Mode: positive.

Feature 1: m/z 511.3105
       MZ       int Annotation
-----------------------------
 509.2736         5
 509.2231         3
 495.2180         2
 380.1896         2
 358.0860         2
 341.1220         3
 299.0805         2
 293.1616         2
 272.2104         5
 271.2054         7
 262.1201         2
 261.0865         2
 252.9275         2
 243.1337         2
 235.1141         2
 234.1224         2
 222.0759         2
 220.1200         2
 214.1263         6
 213.1242       100 C10H17N2O3+
 201.0892         2
 187.1147         2
 183.1514         2
 167.1110         2
 159.1219         5
 158.1183        71 C8H16NO2+
 144.1045         2
 116.0728        14
Likely formula C25H42N4O7 ([M+H]+, ion C25H43N4O7+). Class: Polypeptides. RT = 3.2 min

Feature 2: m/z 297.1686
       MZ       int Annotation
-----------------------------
 297.1707        17 precursor
 251.1665        18 C15H23O3+ (CH2O2 lost)
 234.1568        32
 233.1530       100
 217.1254        21
 216.1514        25 C15H20O+•
 215.1437       100 C15H19O+ (CH6O4 lost)
 205.1590        16 C14H21O+ (C2H4O4 lost)
 205.1219        14
 197.1345        48 C15H17+
 188.1523        15
 187.1498        39 C14H19+
 181.1150        16
 174.1351        19
 173.1336        89 C13H17+
 171.1173        26 C13H15+
 169.0994        36
 160.1218        18
 159.1189        38
 156.0931        16 C12H12+•
 135.1179        60 C10H15+
 135.0831        17
 121.1049        24
 119.0871        18  C9H11+
 109.1041        19
 107.0860        32  C8H11+
 105.0729        21
  95.0879        20
Likely formula C16H24O5 ([M+H]+, ion C16H25O5+). RT = 3.3 min

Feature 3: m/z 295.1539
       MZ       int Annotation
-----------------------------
 295.1575        28 precursor
 251.1599        17
 233.1526        38
 231.1386       100 C15H19O2+ (CH2O2 + H2O lost)
 215.1431        31 C15H19O+ (CH4O4 lost)
 213.1266        48
 202.1069        18
 197.1333        28 C15H17+ (CH6O5 lost)
 195.1184        23 C15H15+
 189.1278        25 C13H17O+
 187.1489        29 C14H19+
 185.1337        86 C14H17+
 173.1324        28 C13H17+
 171.1176        46 C13H15+
 161.1345        26
 159.1183        36 C12H15+
 157.1011        29 C12H13+
 147.1176        20 C11H15+
 145.1038        20
 145.0533        21
 143.0853        27 C11H11+
 135.1179        23 C10H15+
 133.1050        19
 123.0455        32 C7H7O2+
 119.0871        25  C9H11+
 107.0874        27
 105.0737        32
  95.0874        20
Likely formula C16H22O5 ([M+H]+, ion C16H23O5+). RT = 3.7 min.
Chance of each structure for C16H22O5 [M+H]+: 0.07 Oidiolactone e, CC1(C(=O)O)CCCC2(C)C3CC(=O)OCC3(O)C=CC12; 0.04 Oidiolactone F, CC1(C(=O)O)CCCC2(C)C1CC=C1COC(=O)CC12O; 0.89 something else

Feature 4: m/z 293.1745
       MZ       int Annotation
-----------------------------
 275.1625        16
 248.1730        21
 247.1709       100 C16H23O2+ (CH2O2 lost)
 230.1623        24
 229.1579        97
 219.1751        33 C15H23O+ (C2H2O3 lost)
 211.1482        74 C16H19+ (CH6O4 lost)
 201.1656        41 C15H21+ (C2H4O4 lost)
 201.1286        22 C14H17O+ (C3H8O3 lost)
 187.1503        33 C14H19+
 185.1312        17
 173.1346        22 C13H17+
 173.0957        36
 171.1171        47 C13H15+
 169.1022        21
 159.1163        38
 145.1024        53 C11H13+
 145.0499        29 C6H9O4+
 143.0854        18 C11H11+
 131.0859        17 C10H11+
 123.1178        16  C9H15+
 123.0453        16 C7H7O2+
 121.1043        19
 119.0865        18  C9H11+
 107.0901        19
 107.0520        16
  97.0674        16
  95.0894        20
Likely formula C17H24O4 ([M+H]+, ion C17H25O4+). RT = 4.1 min.
Chance of each structure for C17H24O4 [M+H]+: 0.37 Aquilarabietic acid K, CC1(C(=O)O)CCCC2(C)C3CCC(=O)CC3C(=O)CC12; 0.06 CC1(C(=O)O)CCCC2(C)C3CCC(=O)C(O)=C3CCC12; 0.04 CC1(C(=O)O)CCCC2(C)C1CCC13OC1C(=O)CCC23; 0.53 something else

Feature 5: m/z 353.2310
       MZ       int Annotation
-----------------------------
 307.2240        37
 289.2181        77 C19H29O2+ (CH2O2 + H2O lost)
 271.2052        69
 261.2192        43
 253.1929        53
 244.2108        27
 243.2098        67
 201.1269        25
 189.1279        27 C13H17O+
 187.1468        50
 177.1640        31 C13H21+
 175.1492        45 C13H19+
 175.1120        26 C12H15O+
 173.1341        49 C13H17+
 171.1155        24
 163.1495        26 C12H19+
 161.1355        62
 159.1169        46 C12H15+
 157.1011        32 C12H13+
 149.1331        65 C11H17+
 147.1183       100 C11H15+
 145.1017        39 C11H13+
 135.1176        34 C10H15+
 133.1027        88 C10H13+
 121.1025        45  C9H13+
 107.0886        41
 105.0720        34
  95.0894        32
Likely formula C20H32O5 ([M+H]+, ion C20H33O5+). RT = 4.1 min

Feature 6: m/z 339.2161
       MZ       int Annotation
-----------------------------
 275.2377        10
 275.2013        43 C18H27O2+ (CH2O2 + H2O lost)
 258.1935        13
 257.1901        88 C18H25O+ (CH6O4 lost)
 239.1827        19
 230.1967        13
 229.1953       100 C17H25+
 219.1378        13 C14H19O2+
 213.1664         8
 205.1217         9
 193.1225        22 C12H17O2+
 181.1219        10
 179.1067        17 C11H15O2+
 173.1341        17 C13H17+
 167.1105        10
 163.1126        22 C11H15O+
 159.1190        14
 147.1182        42 C11H15+
 146.1068         9
 145.1018        36 C11H13+
 135.1189        14
 133.1051        18
 123.1191        13
 121.1041        35
 119.0881        15
 109.1076         9
 107.0901        11
  95.0872        15
Likely formula C19H30O5 ([M+H]+, ion C19H31O5+). RT = 4.6 min

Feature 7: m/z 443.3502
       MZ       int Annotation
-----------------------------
 443.3517        46 precursor
 425.3413        24 C29H45O2+ (H2O lost)
 400.3292        25
 399.3261       100 C27H43O2+ (C2H4O lost)
 381.3097        32
 287.1997        68
 285.1838        55
 269.1907        24 C19H25O+
 201.1641        17 C15H21+
 201.1273        18 C14H17O+
 197.1316        18
 191.1068        52 C12H15O2+
 185.1328        17 C14H17+
 175.1121        47 C12H15O+
 173.0961        27 C12H13O+
 161.1333        21 C12H17+
 161.0996        25
 159.1179        21 C12H15+
 157.1027        25 C12H13+
 149.1334        17 C11H17+
 149.0979        18 C10H13O+
 147.1180        35 C11H15+
 145.1008        19
 135.1178        18 C10H15+
 133.1024        42 C10H13+
 109.1035        18
 107.0870        20  C8H11+
  95.0879        22
Composition C29H47O3+; not identified further. Class: Steroids and steroid derivatives. RT = 5.6 min

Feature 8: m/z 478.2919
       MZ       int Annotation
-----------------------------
 454.2388         6
 338.2787        52
 337.2752       100 C21H37O3+
 309.2577         6 C16H38O3P+
 306.2768        19
 255.2096         6
 245.2228        10
 237.1137         6 C13H17O4+
 228.1450         6
 227.1224         8
 217.1961         6 C16H25+
 216.1440         6
 202.1079         7 C9H16NO4+
 201.1754         6
 187.1155         7
 181.1532         6
 175.0588         6
 163.1533        10
 157.1013        14 C12H13+
 155.1410         7
 147.1187        10 C11H15+
 136.1282         8
 135.1129         7
 133.0988        15
 123.1199         8
 122.1093         8
 121.1072        16
 107.0870        14  C8H11+
Level 3: LPE 18:2 | C23H44NO7P | [M+H]+. Double-bond position and branching are not determined. RT = 5.8 min

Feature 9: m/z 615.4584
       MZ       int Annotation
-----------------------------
 613.3720         4
 353.1961         4
 337.2208         2
 321.1827         2
 320.2268        23
 319.2245       100 C18H32NaO3+
 319.1640         2
 317.2050         2
 315.1527         2
 302.2160         5
 301.2117        11
 299.1901         2
 295.1754         2
 295.1476         2
 285.1028         2
 275.1573         2
 273.1760         2
 225.1650         2
 217.0652         2
 207.0991         4
 195.1018         3
 185.1346         2
 184.1229         2
 176.0255         2
 149.1259         3
 148.0881         2
 147.1222         3
 107.0863         2
Composition C36H64NaO6+; not identified further. RT = 6.1 min

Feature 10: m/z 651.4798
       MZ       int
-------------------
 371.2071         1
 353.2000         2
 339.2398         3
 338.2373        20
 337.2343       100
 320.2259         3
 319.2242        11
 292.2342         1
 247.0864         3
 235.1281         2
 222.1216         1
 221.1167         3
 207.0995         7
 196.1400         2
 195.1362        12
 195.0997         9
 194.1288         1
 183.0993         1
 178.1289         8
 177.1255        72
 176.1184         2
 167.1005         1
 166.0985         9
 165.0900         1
No confident match or formula. RT = 6.4 min

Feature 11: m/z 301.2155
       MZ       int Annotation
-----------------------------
 301.2125         7
 299.2537         6
 284.2928         6
 284.1772         7
 259.1696         7 C17H23O2+ (C3H6 lost)
 255.2095        12
 241.1659         7
 213.1530         8
 211.1509        11
 200.1599         6
 185.1336        17 C14H17+
 173.1346        66 C13H17+
 172.0800         6
 171.1150        12
 159.1200        36
 157.1034         8
 155.0863         7 C12H11+
 145.1022        10 C11H13+
 140.1439        16
 134.1075        10
 133.1029       100 C10H13+
 132.0851        10
 131.0841        19
 130.0726         6
 117.0697        12   C9H9+
 109.1074        10
 105.0737         9
  95.0903        11
Composition C20H29O2+; not identified further. RT = 6.6 min

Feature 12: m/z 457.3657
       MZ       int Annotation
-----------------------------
 412.3671        23
 411.3627        89 C29H47O+ (CH2O2 lost)
 393.3542        13 C29H45+ (CH2O2 + H2O lost)
 341.2812        13
 231.2091        27
 217.1944        24
 215.1796        15 C16H23+
 205.1964        22 C15H25+
 203.1797       100 C15H23+
 201.1641        20 C15H21+
 191.1792        58 C14H23+
 189.1652        62 C14H21+
 187.1502        12 C14H19+
 179.1444        15 C12H19O+
 177.1647        36 C13H21+
 175.1466        17
 173.1319        22
 164.1497        12
 163.1491        82 C12H19+
 161.1320        14
 159.1199        14
 149.1375        39
 147.1191        30
 135.1179        31 C10H15+
 133.1022        17 C10H13+
 121.1018        33  C9H13+
 109.1027        21  C8H13+
  95.0896        24
Likely formula C30H48O3 ([M+H]+, ion C30H49O3+). Class: Prenol lipids. RT = 7.2 min.
Chance of each structure for C30H48O3 [M+H]+: 0.30 Oleanolic acid, CC1(C)CCC2(C(=O)O)CCC3(C)C(=CCC4C5(C)CCC(O)C(C)(C)C5CCC43C)C2C1; 0.15 Ursolic acid, CC1CCC2(C(=O)O)CCC3(C)C(=CCC4C5(C)CCC(O)C(C)(C)C5CCC43C)C2C1C; 0.08 CC(C)=C1CCC2(C(=O)O)CCC3(C)C(CCC4C5(C)CCC(O)C(C)(C)C5CCC43C)C12; 0.04 28-oxoallobetulin, CC1(C)CCC23CCC4(C)C(CCC5C6(C)CCC(O)C(C)(C)C6CCC54C)C2C1OC3=O; 0.03 Maprounic acid, CC1(C)CCC2(C(=O)O)CC=C3C(C)(CCC4C3(C)CCC3C(C)(C)C(O)CCC43C)C2C1; 0.40 something else

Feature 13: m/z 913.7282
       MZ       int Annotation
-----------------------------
 440.3612        21
 439.3564        71 C30H47O2+
 412.3634        16
 411.3608        79
 394.3461         4
 393.3532        11 C29H45+
 275.1986         3
 263.2032         3
 250.1908         4
 249.1851        27 C16H25O2+
 247.1690         7 C16H23O2+
 235.1658         9
 231.2097         9
 221.1933         8
 217.1980         7
 205.1958        21 C15H25+
 204.1833         4
 203.1804        48 C15H23+
 192.1821        13
 191.1798       100 C14H23+
 190.1657         4
 189.1640        17 C14H21+
 187.1468         4
 177.1643         8 C13H21+
 163.1487        10 C12H19+
 135.1208         4
 121.1035         4
 109.1018         5  C8H13+
Composition C60H97O6+; not identified further. RT = 7.2 min

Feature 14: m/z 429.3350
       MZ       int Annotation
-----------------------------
 429.3345        39 precursor
 411.3235        45
 393.3128        61
 269.1904        33 C19H25O+
 215.1443        36 C15H19O+
 191.1078        91 C12H15O2+
 187.1491        43 C14H19+
 187.1134        53 C13H15O+
 177.1290        32 C12H17O+
 175.1481        29 C13H19+
 175.1133        87 C12H15O+
 173.1347        38
 173.0969       100 C12H13O+
 163.1482        36 C12H19+
 161.1345        44
 161.0958        43 C11H13O+
 159.1168        32 C12H15+
 157.1006        31
 149.1349        40
 149.0979        40 C10H13O+
 147.1176        62 C11H15+
 145.1033        40
 135.1176        36 C10H15+
 133.1028        41 C10H13+
 131.0861        29 C10H11+
 121.1029        39  C9H13+
 107.0872        66
 105.0735        28
Likely formula C28H44O3 ([M+H]+, ion C28H45O3+). Class: Steroids and steroid derivatives. RT = 8.1 min.
Chance of each structure for C28H44O3 [M+H]+: 0.30 Ergosterol peroxide, CC(C)C(C)C=CC(C)C1CCC2C1(C)CCC1C23C=CC2(CC(O)CCC12C)OO3; 0.09 CC(C)CC=CC(C)C1CCC2C1(C)CCC1C23C=CC2(CC(C)(O)CCC12C)OO3; 0.04 CC(C)C(C)C=CC(C)C1CCC2(C)C1CCC1C3(C)CCC(O)CC34C=CC12OO4; 0.57 something else

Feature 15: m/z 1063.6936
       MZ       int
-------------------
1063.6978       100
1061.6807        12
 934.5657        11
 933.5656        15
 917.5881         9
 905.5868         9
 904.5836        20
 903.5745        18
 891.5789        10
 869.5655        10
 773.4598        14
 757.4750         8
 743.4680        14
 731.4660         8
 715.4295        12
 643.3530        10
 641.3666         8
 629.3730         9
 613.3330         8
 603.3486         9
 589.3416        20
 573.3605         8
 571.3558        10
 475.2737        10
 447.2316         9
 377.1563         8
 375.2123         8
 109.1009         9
Unassigned. RT = 8.3 min

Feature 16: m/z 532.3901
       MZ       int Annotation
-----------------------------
 488.3259         7
 487.3347        12 C30H48O3P+ (C2H7N lost)
 433.2713         3
 432.2741        13
 431.2725        38 C26H40O3P+
 378.3224         1
 377.2154         4
 376.2103        22
 376.1427         2
 375.2081       100 C22H32O3P+
 361.1971         1
 321.1564         1
 321.1168         1
 320.1489        10
 319.1454        36 C18H24O3P+
 312.3254         1
 284.3309         6 C19H42N+
 263.0851        10
 256.2948         1
 226.2291         1
Composition C32H55NO3P+; not identified further. Class: Benzene and substituted derivatives. RT = 8.6 min

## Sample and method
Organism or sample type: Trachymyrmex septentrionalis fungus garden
MS platform: maXis
Time: day 4
Treatment: untreated (dry)
Material: fungus garden
Extract: dichloromethane:methanol 2:1
Study: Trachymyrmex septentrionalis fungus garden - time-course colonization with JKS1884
